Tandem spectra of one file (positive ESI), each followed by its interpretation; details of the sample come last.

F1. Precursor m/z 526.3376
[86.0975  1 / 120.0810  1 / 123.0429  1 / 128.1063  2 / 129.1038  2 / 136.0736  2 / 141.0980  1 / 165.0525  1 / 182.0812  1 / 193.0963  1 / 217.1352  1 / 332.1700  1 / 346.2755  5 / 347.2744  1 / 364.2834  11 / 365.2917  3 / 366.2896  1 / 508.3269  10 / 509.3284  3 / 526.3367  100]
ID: Likely formula C28H47NO8 ([M+H]+, ion C28H48NO8+). Confidence 0.91. Elutes at 248 s.

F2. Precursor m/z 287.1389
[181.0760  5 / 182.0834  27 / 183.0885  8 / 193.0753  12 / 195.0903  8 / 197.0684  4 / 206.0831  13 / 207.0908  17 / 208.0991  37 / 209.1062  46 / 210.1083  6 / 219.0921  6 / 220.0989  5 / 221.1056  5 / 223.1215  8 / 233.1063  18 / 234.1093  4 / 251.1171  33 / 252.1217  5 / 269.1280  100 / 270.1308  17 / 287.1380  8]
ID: Likely formula C16H18N2O3 ([M+H]+, ion C16H19N2O3+). Class: Harmala alkaloids. Confidence 1.00. Elutes at 191 s.
Candidates for C16H18N2O3 [M+H]+, with the chance of each: 5-(9H-pyrido[3,4-b]indol-1-yl)pentane-1,2,5-triol, OCC(O)CCC(O)c1nccc2c1[nH]c1ccccc12 (in silico): 0.07; CC(C(O)CO)C(O)c1nccc2c1[nH]c1ccccc12 (in silico): 0.05; OCC(O)C(O)CCc1nccc2c1[nH]c1ccccc12 (in silico): 0.03; none of these: 0.85

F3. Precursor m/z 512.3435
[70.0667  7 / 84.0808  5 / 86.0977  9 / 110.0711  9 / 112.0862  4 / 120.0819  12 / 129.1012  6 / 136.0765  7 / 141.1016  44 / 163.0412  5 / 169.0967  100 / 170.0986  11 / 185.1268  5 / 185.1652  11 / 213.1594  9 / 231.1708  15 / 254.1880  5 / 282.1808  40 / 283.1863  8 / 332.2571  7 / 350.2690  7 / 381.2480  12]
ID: Likely formula C25H45N5O6 ([M+H]+, ion C25H46N5O6+). Confidence 0.95. Elutes at 246 s.

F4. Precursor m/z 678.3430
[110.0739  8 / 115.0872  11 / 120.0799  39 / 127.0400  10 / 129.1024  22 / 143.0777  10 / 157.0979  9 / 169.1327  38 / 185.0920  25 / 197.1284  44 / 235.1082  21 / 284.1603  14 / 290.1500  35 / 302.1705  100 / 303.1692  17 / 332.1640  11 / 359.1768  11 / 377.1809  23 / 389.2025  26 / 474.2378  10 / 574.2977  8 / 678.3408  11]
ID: Main product ions: 389.2025 C16H29N4O7+, 290.1500 C15H20N3O3+, 197.1284 C10H17N2O2+, 185.0920 C8H13N2O3+, 169.1327 C9H17N2O+, 129.1024 C6H13N2O+. Likely formula C31H47N7O10 ([M+H]+, ion C31H48N7O10+). Class: Polypeptides. Confidence 0.94. Elutes at 211 s.

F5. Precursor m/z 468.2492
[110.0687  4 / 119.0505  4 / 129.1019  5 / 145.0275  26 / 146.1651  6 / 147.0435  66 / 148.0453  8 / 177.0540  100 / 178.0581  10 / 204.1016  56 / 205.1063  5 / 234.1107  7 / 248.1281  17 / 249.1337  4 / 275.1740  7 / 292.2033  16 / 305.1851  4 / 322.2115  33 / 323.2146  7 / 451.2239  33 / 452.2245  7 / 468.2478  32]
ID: Composition C26H34N3O5+; not identified further. Class: Cinnamic acids and derivatives. Confidence 1.00. Elutes at 238 s.

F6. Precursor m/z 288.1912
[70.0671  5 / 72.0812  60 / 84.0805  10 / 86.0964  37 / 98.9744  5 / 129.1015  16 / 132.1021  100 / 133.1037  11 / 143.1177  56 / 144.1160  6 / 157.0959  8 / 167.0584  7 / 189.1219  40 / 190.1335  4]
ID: Likely formula C13H25N3O4 ([M+H]+, ion C13H26N3O4+). Class: Polypeptides. Confidence 0.96. Elutes at 182 s.
Candidates for C13H25N3O4 [M+H]+, with the chance of each: Val-Gly-Ile, CCC(C)C(NC(=O)CNC(=O)C(N)C(C)C)C(=O)O: 0.36; Val-Gly-Leu, CC(C)CC(NC(=O)CNC(=O)C(N)C(C)C)C(=O)O: 0.09; none of these: 0.55

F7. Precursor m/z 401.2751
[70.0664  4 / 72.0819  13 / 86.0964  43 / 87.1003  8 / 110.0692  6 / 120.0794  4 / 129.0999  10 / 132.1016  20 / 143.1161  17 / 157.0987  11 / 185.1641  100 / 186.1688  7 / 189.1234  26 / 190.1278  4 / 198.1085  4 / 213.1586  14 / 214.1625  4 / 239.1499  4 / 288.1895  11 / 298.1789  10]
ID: Main product ions: 189.1234 C8H17N2O3+, 185.1641 C10H21N2O+, 132.1016 C6H14NO2+, 86.0964 C5H12N+. Likely formula C19H36N4O5 ([M+H]+, ion C19H37N4O5+). Class: Polypeptides. Confidence 0.92. Elutes at 230 s.

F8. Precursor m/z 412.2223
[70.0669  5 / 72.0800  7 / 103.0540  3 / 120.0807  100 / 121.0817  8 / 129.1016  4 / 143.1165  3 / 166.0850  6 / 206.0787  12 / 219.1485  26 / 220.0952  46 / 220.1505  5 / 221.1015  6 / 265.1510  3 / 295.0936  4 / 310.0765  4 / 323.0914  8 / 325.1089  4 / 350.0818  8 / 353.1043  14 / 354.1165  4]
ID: Peaks explained: 220.0952 C12H14NO3+, 219.1485 C13H19N2O+, 166.0850 C9H12NO2+, 129.1016 C6H13N2O+, 72.0800 C4H10N+. Likely formula C23H29N3O4 ([M+H]+, ion C23H30N3O4+). Confidence 0.98. Elutes at 251 s.
Candidates for C23H29N3O4 [M+H]+, with the chance of each: Phe-Val-Phe, CC(C)C(NC(=O)C(N)Cc1ccccc1)C(=O)NC(Cc1ccccc1)C(=O)O: 0.29; Val-Phe-Phe, CC(C)C(N)C(=O)NC(Cc1ccccc1)C(=O)NC(Cc1ccccc1)C(=O)O: 0.13; Phe-Phe-Val, CC(C)C(NC(=O)C(Cc1ccccc1)NC(=O)C(N)Cc1ccccc1)C(=O)O: 0.06; none of these: 0.52

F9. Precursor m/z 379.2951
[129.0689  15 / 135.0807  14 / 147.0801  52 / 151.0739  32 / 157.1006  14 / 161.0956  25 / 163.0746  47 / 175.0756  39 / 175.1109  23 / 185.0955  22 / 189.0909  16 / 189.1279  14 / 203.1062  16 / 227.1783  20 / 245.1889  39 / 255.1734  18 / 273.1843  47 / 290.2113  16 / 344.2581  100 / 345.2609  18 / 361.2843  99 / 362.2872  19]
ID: Tentative composition C22H39N2O3+. Confidence 0.54. Elutes at 321 s.

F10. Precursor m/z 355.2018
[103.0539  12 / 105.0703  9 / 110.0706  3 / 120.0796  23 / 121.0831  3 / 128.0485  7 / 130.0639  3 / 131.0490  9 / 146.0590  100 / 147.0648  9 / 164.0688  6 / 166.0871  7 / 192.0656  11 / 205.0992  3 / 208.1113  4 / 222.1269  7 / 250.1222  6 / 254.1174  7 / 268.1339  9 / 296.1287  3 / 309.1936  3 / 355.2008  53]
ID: Composition C21H27N2O3+; not identified further. Confidence 0.99. Elutes at 231 s.

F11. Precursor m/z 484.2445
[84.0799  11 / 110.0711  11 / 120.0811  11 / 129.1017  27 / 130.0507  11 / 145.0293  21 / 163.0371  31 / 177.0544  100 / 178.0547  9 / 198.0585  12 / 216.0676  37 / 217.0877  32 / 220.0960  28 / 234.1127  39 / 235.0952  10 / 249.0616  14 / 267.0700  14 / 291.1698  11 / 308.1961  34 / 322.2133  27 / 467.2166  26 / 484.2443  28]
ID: Assigned ions: 467.2166 C26H31N2O6+, 308.1961 C16H26N3O3+, 234.1127 C13H16NO3+, 220.0960 C12H14NO3+, 177.0544 C10H9O3+, 129.1017 C6H13N2O+. Likely formula C26H33N3O6 ([M+H]+, ion C26H34N3O6+). Confidence 0.90. Elutes at 229 s.
Candidates for C26H33N3O6 [M+H]+, with the chance of each: COc1cc(C=CC(=O)NCCCN(CCCCN)C(=O)C=Cc2ccc(O)c(O)c2)ccc1O (in silico): 0.05; COc1cc(C=CC(=O)N(CCCN)CCCCNC(=O)C=Cc2ccc(O)c(O)c2)ccc1O (in silico): 0.03; COc1cc(C=CC(=O)NCCCCN(CCCN)C(=O)C=Cc2ccc(O)c(O)c2)ccc1O (in silico): 0.03; COc1cc(C=CC(=O)NCCCNCCCCNC(=O)C=Cc2ccc(O)c(O)c2)ccc1O (in silico): 0.03; none of these: 0.86

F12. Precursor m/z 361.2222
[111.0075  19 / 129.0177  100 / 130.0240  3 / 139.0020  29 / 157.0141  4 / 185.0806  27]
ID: Main product ions: 185.0806 C9H13O4+, 129.0177 C5H5O4+, 111.0075 C5H3O3+. [M+H]+, C18H32O7, C(=O)(CC(O)(CC(=O)OCCCC)C(=O)OCCCC)OCCCC, Tributyl citrate [level 2] Regioisomers cannot be ruled out by MS2. (Organic acids and derivatives > Carboxylic acids and derivatives). Elutes at 449 s.

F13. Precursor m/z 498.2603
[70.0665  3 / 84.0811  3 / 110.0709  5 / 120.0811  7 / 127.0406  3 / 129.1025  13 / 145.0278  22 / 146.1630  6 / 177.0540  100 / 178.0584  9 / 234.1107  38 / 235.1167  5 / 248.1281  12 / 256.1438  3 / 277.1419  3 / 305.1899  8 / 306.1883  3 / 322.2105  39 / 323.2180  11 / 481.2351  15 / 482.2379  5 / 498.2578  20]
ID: Composition C27H36N3O6+; not identified further. Class: Phenols. Confidence 1.00. Elutes at 241 s.

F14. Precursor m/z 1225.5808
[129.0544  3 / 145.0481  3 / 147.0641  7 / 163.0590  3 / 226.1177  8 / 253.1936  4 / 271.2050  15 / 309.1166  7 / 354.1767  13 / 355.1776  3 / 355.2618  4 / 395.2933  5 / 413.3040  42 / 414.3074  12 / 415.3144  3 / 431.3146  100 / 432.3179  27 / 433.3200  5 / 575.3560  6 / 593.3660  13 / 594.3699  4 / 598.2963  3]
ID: [M+H]+ of C57H92O28; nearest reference CC1OC(OC2C(CO)OC(OC3CCC4(C)C(=CCC5C4CCC4(C)C5CC5OC6(CCC(C)(COC7OC(CO)C(O)C(O)C7O)O6)C(C)C54)C3)C(OC3OC(CO)C(O)C(OC4OC(CO)C(O)C(O)C4O)C3O)C2O)C(O)C(O)C1O, or a close isomer. Compound class: Steroids and steroid derivatives. Elutes at 292 s.

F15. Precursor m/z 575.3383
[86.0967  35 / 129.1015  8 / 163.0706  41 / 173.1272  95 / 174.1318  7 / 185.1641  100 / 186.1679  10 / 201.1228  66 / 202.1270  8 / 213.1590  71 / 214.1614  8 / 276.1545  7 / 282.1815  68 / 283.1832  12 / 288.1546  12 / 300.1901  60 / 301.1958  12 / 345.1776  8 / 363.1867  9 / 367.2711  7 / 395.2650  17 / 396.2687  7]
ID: Likely formula C25H46N6O9 ([M+H]+, ion C25H47N6O9+). Class: Polypeptides. Confidence 0.99. Elutes at 207 s.

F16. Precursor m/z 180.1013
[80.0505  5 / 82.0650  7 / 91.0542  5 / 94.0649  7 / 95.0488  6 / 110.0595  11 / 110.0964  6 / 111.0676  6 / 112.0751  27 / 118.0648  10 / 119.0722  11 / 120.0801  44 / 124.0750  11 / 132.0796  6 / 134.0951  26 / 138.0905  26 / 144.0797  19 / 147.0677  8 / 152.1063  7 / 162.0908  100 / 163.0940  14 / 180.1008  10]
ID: Composition C10H14NO2+; not identified further. Possibly formed in the source. Confidence 1.00. Elutes at 194 s.

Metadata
Source given for the study: food metagenome
Instrument: maXis
Study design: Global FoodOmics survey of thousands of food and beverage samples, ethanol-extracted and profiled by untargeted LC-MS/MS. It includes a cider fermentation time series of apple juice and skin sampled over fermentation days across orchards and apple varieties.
Sample metadata: extract: ethanol-water; method: C18 reverse phase, positive ESI, maXis Impact HD; material: food
Title: GFOP - Food - Plate1-26;28
Accession: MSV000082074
